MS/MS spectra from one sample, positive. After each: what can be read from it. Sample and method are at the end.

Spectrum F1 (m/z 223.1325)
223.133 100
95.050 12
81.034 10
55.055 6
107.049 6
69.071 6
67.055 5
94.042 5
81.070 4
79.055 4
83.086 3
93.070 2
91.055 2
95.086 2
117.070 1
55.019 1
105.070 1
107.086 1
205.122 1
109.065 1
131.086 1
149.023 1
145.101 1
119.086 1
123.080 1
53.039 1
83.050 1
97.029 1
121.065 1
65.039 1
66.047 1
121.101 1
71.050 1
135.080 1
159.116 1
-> The ion is C13H19O3+. Energy setting: 27.5.
Peak formulas, by exact mass: 53.039 = C4H5+ (loss of C9H14O3) | 55.019 = C3H3O+ (loss of C10H16O2) | 55.055 = C4H7+ (loss of C9H12O3) | 65.039 = C5H5+ (loss of C8H14O3) | 67.055 = C5H7+ (loss of C8H12O3) | 69.071 = C5H9+ (loss of C8H10O3) | 71.050 = C4H7O+ (loss of C9H12O2) | 79.055 = C6H7+ (loss of C7H12O3) | 81.034 = C5H5O+ (loss of C8H14O2) | 81.070 = C6H9+ (loss of C7H10O3) | 83.050 = C5H7O+ (loss of C8H12O2) | 83.086 = C6H11+ (loss of C7H8O3) | 91.055 = C7H7+ (loss of C6H12O3) | 93.070 = C7H9+ (loss of C6H10O3) | 94.042 = C6H6O+• | 95.050 = C6H7O+ (loss of C7H12O2) | 95.086 = C7H11+ (loss of C6H8O3) | 97.029 = C5H5O2+ (loss of C8H14O) | 105.070 = C8H9+ (loss of C5H10O3) | 107.049 = C7H7O+ (loss of C6H12O2) | 107.086 = C8H11+ (loss of C5H8O3) | 109.065 = C7H9O+ (loss of C6H10O2) | 117.070 = C9H9+ (loss of C4H10O3) | 119.086 = C9H11+ (loss of C4H8O3) | 121.065 = C8H9O+ (loss of C5H10O2) | 121.101 = C9H13+ (loss of C4H6O3) | 123.080 = C8H11O+ (loss of C5H8O2) | 131.086 = C10H11+ (loss of C3H8O3) | 135.080 = C9H11O+ (loss of C4H8O2) | 145.101 = C11H13+ (loss of C2H6O3) | 159.116 = C12H15+ (loss of CH2O2 + H2O) | 205.122 = C13H17O2+ (loss of H2O) | 223.133 = C13H19O3+ precursor

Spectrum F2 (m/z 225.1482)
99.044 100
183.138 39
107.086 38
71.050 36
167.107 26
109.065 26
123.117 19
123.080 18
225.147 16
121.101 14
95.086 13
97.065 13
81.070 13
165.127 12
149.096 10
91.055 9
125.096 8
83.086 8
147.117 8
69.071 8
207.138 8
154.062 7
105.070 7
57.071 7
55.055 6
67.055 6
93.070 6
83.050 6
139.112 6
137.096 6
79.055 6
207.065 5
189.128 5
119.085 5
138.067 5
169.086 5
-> The ion is C13H21O3+. Energy setting: 27.5.
Peak formulas, by exact mass: 55.055 = C4H7+ (loss of C9H14O3) | 57.071 = C4H9+ (loss of C9H12O3) | 67.055 = C5H7+ (loss of C8H14O3) | 69.071 = C5H9+ (loss of C8H12O3) | 71.050 = C4H7O+ (loss of C9H14O2) | 79.055 = C6H7+ (loss of C7H14O3) | 81.070 = C6H9+ (loss of C7H12O3) | 83.050 = C5H7O+ (loss of C8H14O2) | 83.086 = C6H11+ (loss of C7H10O3) | 91.055 = C7H7+ (loss of C6H14O3) | 93.070 = C7H9+ (loss of C6H12O3) | 95.086 = C7H11+ (loss of C6H10O3) | 97.065 = C6H9O+ (loss of C7H12O2) | 99.044 = C5H7O2+ (loss of C8H14O) | 105.070 = C8H9+ (loss of C5H12O3) | 107.086 = C8H11+ (loss of C5H10O3) | 109.065 = C7H9O+ (loss of C6H12O2) | 119.085 = C9H11+ (loss of C4H10O3) | 121.101 = C9H13+ (loss of C4H8O3) | 123.080 = C8H11O+ (loss of C5H10O2) | 123.117 = C9H15+ (loss of C4H6O3) | 125.096 = C8H13O+ (loss of C5H8O2) | 137.096 = C9H13O+ (loss of C4H8O2) | 139.112 = C9H15O+ (loss of C4H6O2) | 147.117 = C11H15+ (loss of C2H6O3) | 149.096 = C10H13O+ (loss of C3H8O2) | 165.127 = C11H17O+ (loss of C2H4O2) | 167.107 = C10H15O2+ (loss of C3H6O) | 169.086 = C9H13O3+ (loss of C4H8) | 183.138 = C11H19O2+ (loss of C2H2O) | 189.128 = C13H17O+ (loss of 2 H2O) | 207.138 = C13H19O2+ (loss of H2O) | 225.147 = C13H21O3+ precursor

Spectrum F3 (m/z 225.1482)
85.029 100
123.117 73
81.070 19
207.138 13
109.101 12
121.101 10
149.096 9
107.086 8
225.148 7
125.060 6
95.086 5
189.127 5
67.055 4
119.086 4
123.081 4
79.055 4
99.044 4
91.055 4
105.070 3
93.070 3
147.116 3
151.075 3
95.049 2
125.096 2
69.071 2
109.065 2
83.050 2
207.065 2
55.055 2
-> The ion is C13H21O3+. Energy setting: 27.5.
Peak formulas, by exact mass: 67.055 = C5H7+ (loss of C8H14O3) | 81.070 = C6H9+ (loss of C7H12O3) | 85.029 = C4H5O2+ (loss of C9H16O) | 95.086 = C7H11+ (loss of C6H10O3) | 107.086 = C8H11+ (loss of C5H10O3) | 109.101 = C8H13+ (loss of C5H8O3) | 119.086 = C9H11+ (loss of C4H10O3) | 121.101 = C9H13+ (loss of C4H8O3) | 123.081 = C8H11O+ (loss of C5H10O2) | 123.117 = C9H15+ (loss of C4H6O3) | 125.060 = C7H9O2+ (loss of C6H12O) | 149.096 = C10H13O+ (loss of C3H8O2) | 189.127 = C13H17O+ (loss of 2 H2O) | 207.138 = C13H19O2+ (loss of H2O) | 225.148 = C13H21O3+ precursor

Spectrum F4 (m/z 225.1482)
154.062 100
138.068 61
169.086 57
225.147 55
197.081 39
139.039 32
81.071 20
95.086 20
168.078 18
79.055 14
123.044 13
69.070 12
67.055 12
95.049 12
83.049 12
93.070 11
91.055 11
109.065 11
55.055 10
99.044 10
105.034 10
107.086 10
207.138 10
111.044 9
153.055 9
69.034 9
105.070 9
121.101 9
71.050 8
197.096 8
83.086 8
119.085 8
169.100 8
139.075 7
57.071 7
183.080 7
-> The ion is C13H21O3+. Energy setting: 27.5.
Peak formulas, by exact mass: 55.055 = C4H7+ (loss of C9H14O3) | 57.071 = C4H9+ (loss of C9H12O3) | 67.055 = C5H7+ (loss of C8H14O3) | 69.034 = C4H5O+ (loss of C9H16O2) | 69.070 = C5H9+ (loss of C8H12O3) | 71.050 = C4H7O+ (loss of C9H14O2) | 79.055 = C6H7+ (loss of C7H14O3) | 81.071 = C6H9+ (loss of C7H12O3) | 83.049 = C5H7O+ (loss of C8H14O2) | 83.086 = C6H11+ (loss of C7H10O3) | 91.055 = C7H7+ (loss of C6H14O3) | 93.070 = C7H9+ (loss of C6H12O3) | 95.049 = C6H7O+ (loss of C7H14O2) | 95.086 = C7H11+ (loss of C6H10O3) | 99.044 = C5H7O2+ (loss of C8H14O) | 105.034 = C7H5O+ (loss of C6H16O2) | 105.070 = C8H9+ (loss of C5H12O3) | 107.086 = C8H11+ (loss of C5H10O3) | 109.065 = C7H9O+ (loss of C6H12O2) | 111.044 = C6H7O2+ (loss of C7H14O) | 119.085 = C9H11+ (loss of C4H10O3) | 121.101 = C9H13+ (loss of C4H8O3) | 123.044 = C7H7O2+ (loss of C6H14O) | 138.068 = C8H10O2+• | 139.039 = C7H7O3+ (loss of C6H14) | 139.075 = C8H11O2+ (loss of C5H10O) | 153.055 = C8H9O3+ (loss of C5H12) | 154.062 = C8H10O3+• | 168.078 = C9H12O3+• | 169.086 = C9H13O3+ (loss of C4H8) | 207.138 = C13H19O2+ (loss of H2O) | 225.147 = C13H21O3+ precursor

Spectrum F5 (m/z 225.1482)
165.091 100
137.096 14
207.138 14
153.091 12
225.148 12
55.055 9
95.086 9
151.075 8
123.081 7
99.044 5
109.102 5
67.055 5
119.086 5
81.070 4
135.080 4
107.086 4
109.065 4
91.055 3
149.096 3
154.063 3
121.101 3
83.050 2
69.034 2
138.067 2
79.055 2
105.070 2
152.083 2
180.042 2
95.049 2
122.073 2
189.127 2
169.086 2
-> The ion is C13H21O3+. Energy setting: 27.5.
Peak formulas, by exact mass: 55.055 = C4H7+ (loss of C9H14O3) | 67.055 = C5H7+ (loss of C8H14O3) | 81.070 = C6H9+ (loss of C7H12O3) | 95.086 = C7H11+ (loss of C6H10O3) | 99.044 = C5H7O2+ (loss of C8H14O) | 107.086 = C8H11+ (loss of C5H10O3) | 109.102 = C8H13+ (loss of C5H8O3) | 119.086 = C9H11+ (loss of C4H10O3) | 123.081 = C8H11O+ (loss of C5H10O2) | 135.080 = C9H11O+ (loss of C4H10O2) | 137.096 = C9H13O+ (loss of C4H8O2) | 151.075 = C9H11O2+ (loss of C4H10O) | 153.091 = C9H13O2+ (loss of C4H8O) | 165.091 = C10H13O2+ (loss of C3H8O) | 207.138 = C13H19O2+ (loss of H2O) | 225.148 = C13H21O3+ precursor

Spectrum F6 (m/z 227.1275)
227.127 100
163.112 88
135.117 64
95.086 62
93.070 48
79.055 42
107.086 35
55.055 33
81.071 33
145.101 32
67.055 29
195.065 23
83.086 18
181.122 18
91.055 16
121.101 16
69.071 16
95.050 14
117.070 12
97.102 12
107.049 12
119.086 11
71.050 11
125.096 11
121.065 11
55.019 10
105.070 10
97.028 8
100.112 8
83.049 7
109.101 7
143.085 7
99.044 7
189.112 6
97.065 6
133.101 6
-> Ion C12H19O4+, likely [M+H]+ of C12H18O4; structure open. Energy setting: 27.5.
Peak formulas, by exact mass: 55.019 = C3H3O+ (loss of C9H16O3) | 55.055 = C4H7+ (loss of C8H12O4) | 67.055 = C5H7+ (loss of C7H12O4) | 69.071 = C5H9+ (loss of C7H10O4) | 71.050 = C4H7O+ (loss of C8H12O3) | 79.055 = C6H7+ (loss of C6H12O4) | 81.071 = C6H9+ (loss of C6H10O4) | 83.049 = C5H7O+ (loss of C7H12O3) | 83.086 = C6H11+ (loss of C6H8O4) | 91.055 = C7H7+ (loss of C5H12O4) | 93.070 = C7H9+ (loss of C5H10O4) | 95.050 = C6H7O+ (loss of C6H12O3) | 95.086 = C7H11+ (loss of C5H8O4) | 97.028 = C5H5O2+ (loss of C7H14O2) | 97.065 = C6H9O+ (loss of C6H10O3) | 97.102 = C7H13+ (loss of C5H6O4) | 99.044 = C5H7O2+ (loss of C7H12O2) | 105.070 = C8H9+ (loss of C4H10O4) | 107.049 = C7H7O+ (loss of C5H12O3) | 107.086 = C8H11+ (loss of C4H8O4) | 109.101 = C8H13+ (loss of C4H6O4) | 117.070 = C9H9+ (loss of C3H10O4) | 119.086 = C9H11+ (loss of C3H8O4) | 121.065 = C8H9O+ (loss of C4H10O3) | 121.101 = C9H13+ (loss of C3H6O4) | 125.096 = C8H13O+ (loss of C4H6O3) | 133.101 = C10H13+ (loss of C2H6O4) | 135.117 = C10H15+ (loss of C2H4O4) | 143.085 = C11H11+ (loss of CH8O4) | 145.101 = C11H13+ (loss of CH6O4) | 163.112 = C11H15O+ (loss of CH2O2 + H2O) | 181.122 = C11H17O2+ (loss of CH2O2) | 189.112 = C9H17O4+ (loss of C3H2) | 227.127 = C12H19O4+ precursor

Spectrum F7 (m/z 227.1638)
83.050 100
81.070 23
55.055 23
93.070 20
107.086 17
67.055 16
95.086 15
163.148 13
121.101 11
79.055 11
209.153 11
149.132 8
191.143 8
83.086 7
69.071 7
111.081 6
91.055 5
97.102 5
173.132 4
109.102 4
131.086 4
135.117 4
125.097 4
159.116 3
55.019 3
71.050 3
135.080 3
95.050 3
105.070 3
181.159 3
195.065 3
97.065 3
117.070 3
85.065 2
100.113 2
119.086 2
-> Ion C13H23O3+, likely [M+H]+ of C13H22O3; structure open. Energy setting: 27.5.
Peak formulas, by exact mass: 55.055 = C4H7+ (loss of C9H16O3) | 67.055 = C5H7+ (loss of C8H16O3) | 69.071 = C5H9+ (loss of C8H14O3) | 79.055 = C6H7+ (loss of C7H16O3) | 81.070 = C6H9+ (loss of C7H14O3) | 83.050 = C5H7O+ (loss of C8H16O2) | 83.086 = C6H11+ (loss of C7H12O3) | 91.055 = C7H7+ (loss of C6H16O3) | 93.070 = C7H9+ (loss of C6H14O3) | 95.086 = C7H11+ (loss of C6H12O3) | 97.102 = C7H13+ (loss of C6H10O3) | 107.086 = C8H11+ (loss of C5H12O3) | 109.102 = C8H13+ (loss of C5H10O3) | 111.081 = C7H11O+ (loss of C6H12O2) | 121.101 = C9H13+ (loss of C4H10O3) | 149.132 = C11H17+ (loss of C2H6O3) | 163.148 = C12H19+ (loss of CH2O2 + H2O) | 173.132 = C13H17+ (loss of 3 H2O) | 191.143 = C13H19O+ (loss of 2 H2O) | 209.153 = C13H21O2+ (loss of H2O)

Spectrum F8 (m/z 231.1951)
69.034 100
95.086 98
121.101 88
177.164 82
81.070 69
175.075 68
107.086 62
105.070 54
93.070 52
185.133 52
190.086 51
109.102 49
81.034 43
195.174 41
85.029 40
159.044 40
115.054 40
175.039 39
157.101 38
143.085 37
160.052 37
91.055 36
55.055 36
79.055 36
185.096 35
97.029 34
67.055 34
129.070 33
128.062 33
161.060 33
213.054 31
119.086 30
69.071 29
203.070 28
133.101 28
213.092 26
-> Ion C13H27O3+, likely [M+H]+ of C13H26O3; structure open. Energy setting: 27.5.
Peak formulas, by exact mass: 55.055 = C4H7+ (loss of C9H20O3) | 67.055 = C5H7+ (loss of C8H20O3) | 69.034 = C4H5O+ (loss of C9H22O2) | 69.071 = C5H9+ (loss of C8H18O3) | 79.055 = C6H7+ (loss of C7H20O3) | 81.034 = C5H5O+ (loss of C8H22O2) | 81.070 = C6H9+ (loss of C7H18O3) | 85.029 = C4H5O2+ (loss of C9H22O) | 91.055 = C7H7+ (loss of C6H20O3) | 93.070 = C7H9+ (loss of C6H18O3) | 95.086 = C7H11+ (loss of C6H16O3) | 105.070 = C8H9+ (loss of C5H18O3) | 107.086 = C8H11+ (loss of C5H16O3) | 109.102 = C8H13+ (loss of C5H14O3) | 119.086 = C9H11+ (loss of C4H16O3) | 121.101 = C9H13+ (loss of C4H14O3) | 133.101 = C10H13+ (loss of C3H14O3) | 177.164 = C13H21+ (loss of 3 H2O) | 195.174 = C13H23O+ (loss of 2 H2O)

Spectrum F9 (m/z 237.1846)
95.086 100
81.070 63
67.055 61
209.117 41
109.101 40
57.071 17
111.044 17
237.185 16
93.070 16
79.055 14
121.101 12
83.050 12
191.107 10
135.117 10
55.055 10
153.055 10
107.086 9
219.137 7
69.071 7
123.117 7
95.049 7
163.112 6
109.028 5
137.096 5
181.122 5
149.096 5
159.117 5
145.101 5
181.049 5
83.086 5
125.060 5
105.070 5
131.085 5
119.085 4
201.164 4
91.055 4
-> The ion is C15H25O2+. Energy setting: 27.5.
Peak formulas, by exact mass: 55.055 = C4H7+ (loss of C11H18O2) | 57.071 = C4H9+ (loss of C11H16O2) | 67.055 = C5H7+ (loss of C10H18O2) | 69.071 = C5H9+ (loss of C10H16O2) | 79.055 = C6H7+ (loss of C9H18O2) | 81.070 = C6H9+ (loss of C9H16O2) | 83.050 = C5H7O+ (loss of C10H18O) | 83.086 = C6H11+ (loss of C9H14O2) | 91.055 = C7H7+ (loss of C8H18O2) | 93.070 = C7H9+ (loss of C8H16O2) | 95.049 = C6H7O+ (loss of C9H18O) | 95.086 = C7H11+ (loss of C8H14O2) | 105.070 = C8H9+ (loss of C7H16O2) | 107.086 = C8H11+ (loss of C7H14O2) | 109.028 = C6H5O2+ (loss of C9H20) | 109.101 = C8H13+ (loss of C7H12O2) | 111.044 = C6H7O2+ (loss of C9H18) | 119.085 = C9H11+ (loss of C6H14O2) | 121.101 = C9H13+ (loss of C6H12O2) | 123.117 = C9H15+ (loss of C6H10O2) | 125.060 = C7H9O2+ (loss of C8H16) | 135.117 = C10H15+ (loss of C5H10O2) | 137.096 = C9H13O+ (loss of C6H12O) | 149.096 = C10H13O+ (loss of C5H12O) | 159.117 = C12H15+ (loss of C3H10O2) | 163.112 = C11H15O+ (loss of C4H10O) | 181.122 = C11H17O2+ (loss of C4H8) | 201.164 = C15H21+ (loss of 2 H2O) | 237.185 = C15H25O2+ precursor

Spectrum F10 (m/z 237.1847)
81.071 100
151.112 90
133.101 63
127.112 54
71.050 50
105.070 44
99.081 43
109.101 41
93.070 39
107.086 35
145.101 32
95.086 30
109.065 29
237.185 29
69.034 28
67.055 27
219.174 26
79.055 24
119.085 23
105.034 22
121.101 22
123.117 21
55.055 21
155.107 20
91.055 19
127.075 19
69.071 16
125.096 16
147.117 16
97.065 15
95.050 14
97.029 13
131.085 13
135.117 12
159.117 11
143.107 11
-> The ion is C15H25O2+. Energy setting: 27.5.
Peak formulas, by exact mass: 55.055 = C4H7+ (loss of C11H18O2) | 67.055 = C5H7+ (loss of C10H18O2) | 69.034 = C4H5O+ (loss of C11H20O) | 69.071 = C5H9+ (loss of C10H16O2) | 71.050 = C4H7O+ (loss of C11H18O) | 79.055 = C6H7+ (loss of C9H18O2) | 81.071 = C6H9+ (loss of C9H16O2) | 91.055 = C7H7+ (loss of C8H18O2) | 93.070 = C7H9+ (loss of C8H16O2) | 95.050 = C6H7O+ (loss of C9H18O) | 95.086 = C7H11+ (loss of C8H14O2) | 97.029 = C5H5O2+ (loss of C10H20) | 97.065 = C6H9O+ (loss of C9H16O) | 99.081 = C6H11O+ (loss of C9H14O) | 105.034 = C7H5O+ (loss of C8H20O) | 105.070 = C8H9+ (loss of C7H16O2) | 107.086 = C8H11+ (loss of C7H14O2) | 109.065 = C7H9O+ (loss of C8H16O) | 109.101 = C8H13+ (loss of C7H12O2) | 119.085 = C9H11+ (loss of C6H14O2) | 121.101 = C9H13+ (loss of C6H12O2) | 123.117 = C9H15+ (loss of C6H10O2) | 125.096 = C8H13O+ (loss of C7H12O) | 127.075 = C7H11O2+ (loss of C8H14) | 127.112 = C8H15O+ (loss of C7H10O) | 133.101 = C10H13+ (loss of C5H12O2) | 135.117 = C10H15+ (loss of C5H10O2) | 143.107 = C8H15O2+ (loss of C7H10) | 147.117 = C11H15+ (loss of C4H10O2) | 151.112 = C10H15O+ (loss of C5H10O) | 155.107 = C9H15O2+ (loss of C6H10) | 159.117 = C12H15+ (loss of C3H10O2) | 219.174 = C15H23O+ (loss of H2O) | 237.185 = C15H25O2+ precursor

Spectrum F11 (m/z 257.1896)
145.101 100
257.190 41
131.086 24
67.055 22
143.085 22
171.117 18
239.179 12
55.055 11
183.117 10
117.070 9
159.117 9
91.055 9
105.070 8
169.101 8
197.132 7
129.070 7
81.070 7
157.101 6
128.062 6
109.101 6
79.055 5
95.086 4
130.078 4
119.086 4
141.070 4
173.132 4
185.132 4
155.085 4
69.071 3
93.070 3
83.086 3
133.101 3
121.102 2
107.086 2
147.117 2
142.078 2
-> The ion is C18H25O+. Energy setting: 27.5.
Peak formulas, by exact mass: 55.055 = C4H7+ | 67.055 = C5H7+ (loss of C13H18O) | 79.055 = C6H7+ (loss of C12H18O) | 81.070 = C6H9+ (loss of C12H16O) | 91.055 = C7H7+ (loss of C11H18O) | 95.086 = C7H11+ (loss of C11H14O) | 105.070 = C8H9+ (loss of C10H16O) | 109.101 = C8H13+ (loss of C10H12O) | 117.070 = C9H9+ (loss of C9H16O) | 119.086 = C9H11+ (loss of C9H14O) | 129.070 = C10H9+ (loss of C8H16O) | 131.086 = C10H11+ (loss of C8H14O) | 141.070 = C11H9+ (loss of C7H16O) | 143.085 = C11H11+ (loss of C7H14O) | 145.101 = C11H13+ (loss of C7H12O) | 157.101 = C12H13+ (loss of C6H12O) | 159.117 = C12H15+ (loss of C6H10O) | 169.101 = C13H13+ (loss of C5H12O) | 171.117 = C13H15+ (loss of C5H10O) | 173.132 = C13H17+ (loss of C5H8O) | 183.117 = C14H15+ (loss of C4H10O) | 197.132 = C15H17+ (loss of C3H8O) | 239.179 = C18H23+ (loss of H2O) | 257.190 = C18H25O+ precursor

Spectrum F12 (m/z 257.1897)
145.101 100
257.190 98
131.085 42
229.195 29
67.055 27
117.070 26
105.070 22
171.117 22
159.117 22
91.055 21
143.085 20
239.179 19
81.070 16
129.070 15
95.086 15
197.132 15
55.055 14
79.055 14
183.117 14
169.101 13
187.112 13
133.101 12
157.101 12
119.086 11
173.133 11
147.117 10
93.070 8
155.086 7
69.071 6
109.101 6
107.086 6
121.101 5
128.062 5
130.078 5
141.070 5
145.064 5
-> The ion is C18H25O+. Energy setting: 27.5.
Peak formulas, by exact mass: 55.055 = C4H7+ | 67.055 = C5H7+ (loss of C13H18O) | 69.071 = C5H9+ (loss of C13H16O) | 79.055 = C6H7+ (loss of C12H18O) | 81.070 = C6H9+ (loss of C12H16O) | 91.055 = C7H7+ (loss of C11H18O) | 93.070 = C7H9+ (loss of C11H16O) | 95.086 = C7H11+ (loss of C11H14O) | 105.070 = C8H9+ (loss of C10H16O) | 107.086 = C8H11+ (loss of C10H14O) | 109.101 = C8H13+ (loss of C10H12O) | 117.070 = C9H9+ (loss of C9H16O) | 119.086 = C9H11+ (loss of C9H14O) | 121.101 = C9H13+ (loss of C9H12O) | 129.070 = C10H9+ (loss of C8H16O) | 131.085 = C10H11+ (loss of C8H14O) | 133.101 = C10H13+ (loss of C8H12O) | 141.070 = C11H9+ (loss of C7H16O) | 143.085 = C11H11+ (loss of C7H14O) | 145.064 = C10H9O+ (loss of C8H16) | 145.101 = C11H13+ (loss of C7H12O) | 147.117 = C11H15+ (loss of C7H10O) | 155.086 = C12H11+ (loss of C6H14O) | 157.101 = C12H13+ (loss of C6H12O) | 159.117 = C12H15+ (loss of C6H10O) | 169.101 = C13H13+ (loss of C5H12O) | 171.117 = C13H15+ (loss of C5H10O) | 173.133 = C13H17+ (loss of C5H8O) | 183.117 = C14H15+ (loss of C4H10O) | 187.112 = C13H15O+ (loss of C5H10) | 197.132 = C15H17+ (loss of C3H8O) | 229.195 = C17H25+ (loss of CO) | 239.179 = C18H23+ (loss of H2O) | 257.190 = C18H25O+ precursor

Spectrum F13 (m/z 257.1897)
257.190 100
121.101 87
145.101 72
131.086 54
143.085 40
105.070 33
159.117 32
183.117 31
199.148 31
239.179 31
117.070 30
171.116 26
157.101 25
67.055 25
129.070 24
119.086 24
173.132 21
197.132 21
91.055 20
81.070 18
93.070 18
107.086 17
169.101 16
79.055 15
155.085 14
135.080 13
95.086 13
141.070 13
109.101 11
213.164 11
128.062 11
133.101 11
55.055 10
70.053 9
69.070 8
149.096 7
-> The ion is C18H25O+. Energy setting: 27.5.
Peak formulas, by exact mass: 55.055 = C4H7+ | 67.055 = C5H7+ (loss of C13H18O) | 69.070 = C5H9+ (loss of C13H16O) | 79.055 = C6H7+ (loss of C12H18O) | 81.070 = C6H9+ (loss of C12H16O) | 91.055 = C7H7+ (loss of C11H18O) | 93.070 = C7H9+ (loss of C11H16O) | 95.086 = C7H11+ (loss of C11H14O) | 105.070 = C8H9+ (loss of C10H16O) | 107.086 = C8H11+ (loss of C10H14O) | 109.101 = C8H13+ (loss of C10H12O) | 117.070 = C9H9+ (loss of C9H16O) | 119.086 = C9H11+ (loss of C9H14O) | 121.101 = C9H13+ (loss of C9H12O) | 128.062 = C10H8+• | 129.070 = C10H9+ (loss of C8H16O) | 131.086 = C10H11+ (loss of C8H14O) | 133.101 = C10H13+ (loss of C8H12O) | 135.080 = C9H11O+ (loss of C9H14) | 141.070 = C11H9+ (loss of C7H16O) | 143.085 = C11H11+ (loss of C7H14O) | 145.101 = C11H13+ (loss of C7H12O) | 149.096 = C10H13O+ (loss of C8H12) | 155.085 = C12H11+ (loss of C6H14O) | 157.101 = C12H13+ (loss of C6H12O) | 159.117 = C12H15+ (loss of C6H10O) | 169.101 = C13H13+ (loss of C5H12O) | 171.116 = C13H15+ (loss of C5H10O) | 173.132 = C13H17+ (loss of C5H8O) | 183.117 = C14H15+ (loss of C4H10O) | 197.132 = C15H17+ (loss of C3H8O) | 199.148 = C15H19+ (loss of C3H6O) | 213.164 = C16H21+ (loss of C2H4O) | 239.179 = C18H23+ (loss of H2O) | 257.190 = C18H25O+ precursor

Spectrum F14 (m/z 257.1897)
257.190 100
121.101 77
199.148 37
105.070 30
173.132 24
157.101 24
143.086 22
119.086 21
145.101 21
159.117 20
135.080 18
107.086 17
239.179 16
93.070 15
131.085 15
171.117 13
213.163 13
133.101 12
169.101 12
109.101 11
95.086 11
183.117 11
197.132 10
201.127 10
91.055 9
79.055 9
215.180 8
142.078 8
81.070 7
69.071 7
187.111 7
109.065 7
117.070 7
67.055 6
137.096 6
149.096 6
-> The ion is C18H25O+. Class: Prenol lipids. Energy setting: 27.5.
Peak formulas, by exact mass: 67.055 = C5H7+ (loss of C13H18O) | 69.071 = C5H9+ (loss of C13H16O) | 79.055 = C6H7+ (loss of C12H18O) | 81.070 = C6H9+ (loss of C12H16O) | 91.055 = C7H7+ (loss of C11H18O) | 93.070 = C7H9+ (loss of C11H16O) | 95.086 = C7H11+ (loss of C11H14O) | 105.070 = C8H9+ (loss of C10H16O) | 107.086 = C8H11+ (loss of C10H14O) | 109.065 = C7H9O+ (loss of C11H16) | 109.101 = C8H13+ (loss of C10H12O) | 117.070 = C9H9+ (loss of C9H16O) | 119.086 = C9H11+ (loss of C9H14O) | 121.101 = C9H13+ (loss of C9H12O) | 131.085 = C10H11+ (loss of C8H14O) | 133.101 = C10H13+ (loss of C8H12O) | 135.080 = C9H11O+ (loss of C9H14) | 137.096 = C9H13O+ (loss of C9H12) | 143.086 = C11H11+ (loss of C7H14O) | 145.101 = C11H13+ (loss of C7H12O) | 149.096 = C10H13O+ (loss of C8H12) | 157.101 = C12H13+ (loss of C6H12O) | 159.117 = C12H15+ (loss of C6H10O) | 169.101 = C13H13+ (loss of C5H12O) | 171.117 = C13H15+ (loss of C5H10O) | 173.132 = C13H17+ (loss of C5H8O) | 183.117 = C14H15+ (loss of C4H10O) | 187.111 = C13H15O+ (loss of C5H10) | 197.132 = C15H17+ (loss of C3H8O) | 199.148 = C15H19+ (loss of C3H6O) | 201.127 = C14H17O+ (loss of C4H8) | 213.163 = C16H21+ (loss of C2H4O) | 215.180 = C16H23+ (loss of C2H2O) | 239.179 = C18H23+ (loss of H2O) | 257.190 = C18H25O+ precursor

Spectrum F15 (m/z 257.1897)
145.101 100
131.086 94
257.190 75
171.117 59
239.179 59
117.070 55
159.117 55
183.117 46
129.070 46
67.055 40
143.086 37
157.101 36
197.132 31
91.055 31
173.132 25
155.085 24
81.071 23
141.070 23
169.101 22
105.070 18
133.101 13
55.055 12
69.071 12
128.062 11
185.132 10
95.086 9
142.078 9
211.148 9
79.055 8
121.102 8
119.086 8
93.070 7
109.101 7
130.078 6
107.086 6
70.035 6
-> The ion is C18H25O+. Energy setting: 27.5.
Peak formulas, by exact mass: 55.055 = C4H7+ | 67.055 = C5H7+ (loss of C13H18O) | 69.071 = C5H9+ (loss of C13H16O) | 79.055 = C6H7+ (loss of C12H18O) | 81.071 = C6H9+ (loss of C12H16O) | 91.055 = C7H7+ (loss of C11H18O) | 93.070 = C7H9+ (loss of C11H16O) | 95.086 = C7H11+ (loss of C11H14O) | 105.070 = C8H9+ (loss of C10H16O) | 107.086 = C8H11+ (loss of C10H14O) | 109.101 = C8H13+ (loss of C10H12O) | 117.070 = C9H9+ (loss of C9H16O) | 119.086 = C9H11+ (loss of C9H14O) | 121.102 = C9H13+ (loss of C9H12O) | 128.062 = C10H8+• | 129.070 = C10H9+ (loss of C8H16O) | 131.086 = C10H11+ (loss of C8H14O) | 133.101 = C10H13+ (loss of C8H12O) | 141.070 = C11H9+ (loss of C7H16O) | 143.086 = C11H11+ (loss of C7H14O) | 145.101 = C11H13+ (loss of C7H12O) | 155.085 = C12H11+ (loss of C6H14O) | 157.101 = C12H13+ (loss of C6H12O) | 159.117 = C12H15+ (loss of C6H10O) | 169.101 = C13H13+ (loss of C5H12O) | 171.117 = C13H15+ (loss of C5H10O) | 173.132 = C13H17+ (loss of C5H8O) | 183.117 = C14H15+ (loss of C4H10O) | 185.132 = C14H17+ (loss of C4H8O) | 197.132 = C15H17+ (loss of C3H8O) | 211.148 = C16H19+ (loss of C2H6O) | 239.179 = C18H23+ (loss of H2O) | 257.190 = C18H25O+ precursor

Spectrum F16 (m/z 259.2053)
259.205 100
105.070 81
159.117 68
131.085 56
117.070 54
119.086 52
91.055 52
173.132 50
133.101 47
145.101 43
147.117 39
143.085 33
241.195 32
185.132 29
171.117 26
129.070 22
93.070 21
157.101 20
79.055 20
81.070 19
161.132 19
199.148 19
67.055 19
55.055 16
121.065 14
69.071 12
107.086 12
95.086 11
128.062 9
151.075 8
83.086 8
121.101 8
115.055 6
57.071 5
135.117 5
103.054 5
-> The ion is C18H27O+. Class: Fatty Acyls. Energy setting: 27.5.
Peak formulas, by exact mass: 55.055 = C4H7+ | 57.071 = C4H9+ | 67.055 = C5H7+ (loss of C13H20O) | 69.071 = C5H9+ (loss of C13H18O) | 79.055 = C6H7+ (loss of C12H20O) | 81.070 = C6H9+ (loss of C12H18O) | 83.086 = C6H11+ (loss of C12H16O) | 91.055 = C7H7+ (loss of C11H20O) | 93.070 = C7H9+ (loss of C11H18O) | 95.086 = C7H11+ (loss of C11H16O) | 103.054 = C8H7+ (loss of C10H20O) | 105.070 = C8H9+ (loss of C10H18O) | 107.086 = C8H11+ (loss of C10H16O) | 115.055 = C9H7+ (loss of C9H20O) | 117.070 = C9H9+ (loss of C9H18O) | 119.086 = C9H11+ (loss of C9H16O) | 121.065 = C8H9O+ (loss of C10H18) | 121.101 = C9H13+ (loss of C9H14O) | 128.062 = C10H8+• | 129.070 = C10H9+ (loss of C8H18O) | 131.085 = C10H11+ (loss of C8H16O) | 133.101 = C10H13+ (loss of C8H14O) | 135.117 = C10H15+ (loss of C8H12O) | 143.085 = C11H11+ (loss of C7H16O) | 145.101 = C11H13+ (loss of C7H14O) | 147.117 = C11H15+ (loss of C7H12O) | 157.101 = C12H13+ (loss of C6H14O) | 159.117 = C12H15+ (loss of C6H12O) | 161.132 = C12H17+ (loss of C6H10O) | 171.117 = C13H15+ (loss of C5H12O) | 173.132 = C13H17+ (loss of C5H10O) | 185.132 = C14H17+ (loss of C4H10O) | 199.148 = C15H19+ (loss of C3H8O) | 241.195 = C18H25+ (loss of H2O) | 259.205 = C18H27O+ precursor

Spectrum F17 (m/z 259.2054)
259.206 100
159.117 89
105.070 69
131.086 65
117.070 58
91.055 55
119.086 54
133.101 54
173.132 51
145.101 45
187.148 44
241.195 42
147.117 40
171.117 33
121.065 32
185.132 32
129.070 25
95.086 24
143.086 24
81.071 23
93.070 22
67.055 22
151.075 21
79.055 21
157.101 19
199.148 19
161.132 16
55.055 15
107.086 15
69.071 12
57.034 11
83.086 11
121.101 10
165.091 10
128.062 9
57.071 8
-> The ion is C18H27O+. Class: Fatty Acyls. Energy setting: 27.5.
Peak formulas, by exact mass: 55.055 = C4H7+ | 57.034 = C3H5O+ | 57.071 = C4H9+ | 67.055 = C5H7+ (loss of C13H20O) | 69.071 = C5H9+ (loss of C13H18O) | 79.055 = C6H7+ (loss of C12H20O) | 81.071 = C6H9+ (loss of C12H18O) | 83.086 = C6H11+ (loss of C12H16O) | 91.055 = C7H7+ (loss of C11H20O) | 93.070 = C7H9+ (loss of C11H18O) | 95.086 = C7H11+ (loss of C11H16O) | 105.070 = C8H9+ (loss of C10H18O) | 107.086 = C8H11+ (loss of C10H16O) | 117.070 = C9H9+ (loss of C9H18O) | 119.086 = C9H11+ (loss of C9H16O) | 121.065 = C8H9O+ (loss of C10H18) | 121.101 = C9H13+ (loss of C9H14O) | 129.070 = C10H9+ (loss of C8H18O) | 131.086 = C10H11+ (loss of C8H16O) | 133.101 = C10H13+ (loss of C8H14O) | 143.086 = C11H11+ (loss of C7H16O) | 145.101 = C11H13+ (loss of C7H14O) | 147.117 = C11H15+ (loss of C7H12O) | 157.101 = C12H13+ (loss of C6H14O) | 159.117 = C12H15+ (loss of C6H12O) | 161.132 = C12H17+ (loss of C6H10O) | 171.117 = C13H15+ (loss of C5H12O) | 173.132 = C13H17+ (loss of C5H10O) | 185.132 = C14H17+ (loss of C4H10O) | 187.148 = C14H19+ (loss of C4H8O) | 199.148 = C15H19+ (loss of C3H8O) | 241.195 = C18H25+ (loss of H2O) | 259.206 = C18H27O+ precursor

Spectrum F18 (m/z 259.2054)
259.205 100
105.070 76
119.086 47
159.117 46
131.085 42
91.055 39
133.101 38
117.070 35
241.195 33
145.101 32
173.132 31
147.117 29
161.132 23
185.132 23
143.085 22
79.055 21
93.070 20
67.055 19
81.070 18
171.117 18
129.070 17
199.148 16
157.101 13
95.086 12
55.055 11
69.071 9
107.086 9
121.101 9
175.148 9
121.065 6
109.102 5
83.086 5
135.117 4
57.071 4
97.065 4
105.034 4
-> The ion is C18H27O+. Class: Fatty Acyls. Energy setting: 27.5.
Peak formulas, by exact mass: 55.055 = C4H7+ | 57.071 = C4H9+ | 67.055 = C5H7+ (loss of C13H20O) | 69.071 = C5H9+ (loss of C13H18O) | 79.055 = C6H7+ (loss of C12H20O) | 81.070 = C6H9+ (loss of C12H18O) | 83.086 = C6H11+ (loss of C12H16O) | 91.055 = C7H7+ (loss of C11H20O) | 93.070 = C7H9+ (loss of C11H18O) | 95.086 = C7H11+ (loss of C11H16O) | 97.065 = C6H9O+ (loss of C12H18) | 105.034 = C7H5O+ (loss of C11H22) | 105.070 = C8H9+ (loss of C10H18O) | 107.086 = C8H11+ (loss of C10H16O) | 109.102 = C8H13+ (loss of C10H14O) | 117.070 = C9H9+ (loss of C9H18O) | 119.086 = C9H11+ (loss of C9H16O) | 121.065 = C8H9O+ (loss of C10H18) | 121.101 = C9H13+ (loss of C9H14O) | 129.070 = C10H9+ (loss of C8H18O) | 131.085 = C10H11+ (loss of C8H16O) | 133.101 = C10H13+ (loss of C8H14O) | 135.117 = C10H15+ (loss of C8H12O) | 143.085 = C11H11+ (loss of C7H16O) | 145.101 = C11H13+ (loss of C7H14O) | 147.117 = C11H15+ (loss of C7H12O) | 157.101 = C12H13+ (loss of C6H14O) | 159.117 = C12H15+ (loss of C6H12O) | 161.132 = C12H17+ (loss of C6H10O) | 171.117 = C13H15+ (loss of C5H12O) | 173.132 = C13H17+ (loss of C5H10O) | 175.148 = C13H19+ (loss of C5H8O) | 185.132 = C14H17+ (loss of C4H10O) | 199.148 = C15H19+ (loss of C3H8O) | 241.195 = C18H25+ (loss of H2O) | 259.205 = C18H27O+ precursor
